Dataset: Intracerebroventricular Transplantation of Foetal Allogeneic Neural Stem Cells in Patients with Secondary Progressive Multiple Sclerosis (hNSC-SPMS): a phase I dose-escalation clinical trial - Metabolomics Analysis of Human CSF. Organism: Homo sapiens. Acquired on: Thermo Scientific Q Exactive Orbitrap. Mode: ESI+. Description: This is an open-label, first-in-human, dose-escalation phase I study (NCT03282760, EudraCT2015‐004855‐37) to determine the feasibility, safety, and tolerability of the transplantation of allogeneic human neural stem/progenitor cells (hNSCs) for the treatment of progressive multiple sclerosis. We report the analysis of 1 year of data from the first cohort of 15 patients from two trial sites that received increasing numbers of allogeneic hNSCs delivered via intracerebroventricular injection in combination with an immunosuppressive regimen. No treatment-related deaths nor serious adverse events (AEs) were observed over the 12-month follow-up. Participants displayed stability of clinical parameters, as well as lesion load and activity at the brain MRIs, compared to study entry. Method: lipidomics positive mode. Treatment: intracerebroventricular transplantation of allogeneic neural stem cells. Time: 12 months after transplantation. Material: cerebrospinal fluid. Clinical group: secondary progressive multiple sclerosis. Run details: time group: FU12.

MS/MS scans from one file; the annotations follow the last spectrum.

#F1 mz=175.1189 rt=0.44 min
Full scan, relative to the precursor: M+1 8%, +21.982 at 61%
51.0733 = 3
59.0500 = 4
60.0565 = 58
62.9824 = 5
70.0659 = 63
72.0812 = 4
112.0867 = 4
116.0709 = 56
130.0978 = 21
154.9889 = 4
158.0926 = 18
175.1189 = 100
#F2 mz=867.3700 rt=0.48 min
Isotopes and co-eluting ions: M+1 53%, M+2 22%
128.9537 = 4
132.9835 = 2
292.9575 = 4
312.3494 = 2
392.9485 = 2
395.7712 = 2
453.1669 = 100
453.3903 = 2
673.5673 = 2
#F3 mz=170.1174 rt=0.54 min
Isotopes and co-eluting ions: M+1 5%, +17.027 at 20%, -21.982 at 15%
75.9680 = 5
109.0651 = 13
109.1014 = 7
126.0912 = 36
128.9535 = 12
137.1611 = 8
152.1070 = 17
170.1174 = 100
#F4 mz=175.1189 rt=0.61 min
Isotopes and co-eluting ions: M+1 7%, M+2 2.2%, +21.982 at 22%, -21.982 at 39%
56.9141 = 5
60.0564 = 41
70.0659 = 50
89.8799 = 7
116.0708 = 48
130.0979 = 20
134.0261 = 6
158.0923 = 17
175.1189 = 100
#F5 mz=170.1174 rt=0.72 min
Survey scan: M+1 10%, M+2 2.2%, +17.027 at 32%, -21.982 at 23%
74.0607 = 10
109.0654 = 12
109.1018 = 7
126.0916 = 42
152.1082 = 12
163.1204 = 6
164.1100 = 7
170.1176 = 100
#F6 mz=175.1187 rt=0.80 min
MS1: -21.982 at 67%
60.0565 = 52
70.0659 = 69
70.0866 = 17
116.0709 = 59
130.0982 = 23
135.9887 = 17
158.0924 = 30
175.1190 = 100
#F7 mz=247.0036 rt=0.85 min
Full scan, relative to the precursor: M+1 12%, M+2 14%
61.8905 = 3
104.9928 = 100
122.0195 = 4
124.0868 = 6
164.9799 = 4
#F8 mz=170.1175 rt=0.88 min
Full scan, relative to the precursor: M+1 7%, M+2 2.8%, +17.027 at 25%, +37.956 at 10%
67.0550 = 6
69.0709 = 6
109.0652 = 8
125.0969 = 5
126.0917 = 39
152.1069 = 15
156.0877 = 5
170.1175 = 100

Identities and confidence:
F1 (175.1189): C6H14N4O2, seen as [M+H]+. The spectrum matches Arginine, NC(=N)NCCCC(N)C(=O)O (MSI level 2).
Annotated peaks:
- m/z 70.0659 C4H8N+
- m/z 72.0812 C4H10N+
- m/z 112.0867 C5H10N3+
- m/z 116.0709 C5H10NO2+ (*CCCC(N)C(=O)O)
- m/z 130.0978 C5H12N3O+
- m/z 158.0926 C6H12N3O2+
- m/z 175.1189 C6H15N4O2+ (precursor)
F2 (867.3700): Not annotated.
F3 (170.1174): Ion formula probably C9H16NO2+.
Annotated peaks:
- m/z 109.0651 C7H9O+
- m/z 109.1014 C8H13+
- m/z 126.0912 C7H12NO+
- m/z 152.1070 C9H14NO+
- m/z 170.1174 C9H16NO2+ (precursor)
F4 (175.1189): [M+H]+, C6H14N4O2, N=C(N)NCCCC(N)C(=O)O, Arginine [level 2].
Annotated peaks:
- m/z 70.0659 C4H8N+
- m/z 116.0708 C5H10NO2+ (*CCCC(N)C(=O)O)
- m/z 130.0979 C5H12N3O+
- m/z 158.0923 C6H12N3O2+
- m/z 175.1189 C6H15N4O2+ (precursor)
F5 (170.1174): The ion is C9H16NO2+.
Annotated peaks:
- m/z 74.0607 C3H8NO+
- m/z 109.0654 C7H9O+
- m/z 109.1018 C8H13+
- m/z 126.0916 C7H12NO+
- m/z 152.1082 C9H14NO+
- m/z 170.1176 C9H16NO2+ (precursor)
F6 (175.1187): Level 2: Arginine | C6H14N4O2 | [M+H]+ | N=C(N)NCCCC(N)C(=O)O.
Annotated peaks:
- m/z 70.0659 C4H8N+
- m/z 116.0709 C5H10NO2+ (*CCCC(N)C(=O)O)
- m/z 130.0982 C5H12N3O+
- m/z 158.0924 C6H12N3O2+
- m/z 175.1190 C6H15N4O2+ (precursor)
F7 (247.0036): No confident match or formula.
F8 (170.1175): The ion is C9H16NO2+.
Annotated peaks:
- m/z 67.0550 C5H7+
- m/z 69.0709 C5H9+
- m/z 109.0652 C7H9O+
- m/z 125.0969 C8H13O+
- m/z 126.0917 C7H12NO+
- m/z 152.1069 C9H14NO+
- m/z 170.1175 C9H16NO2+ (precursor)
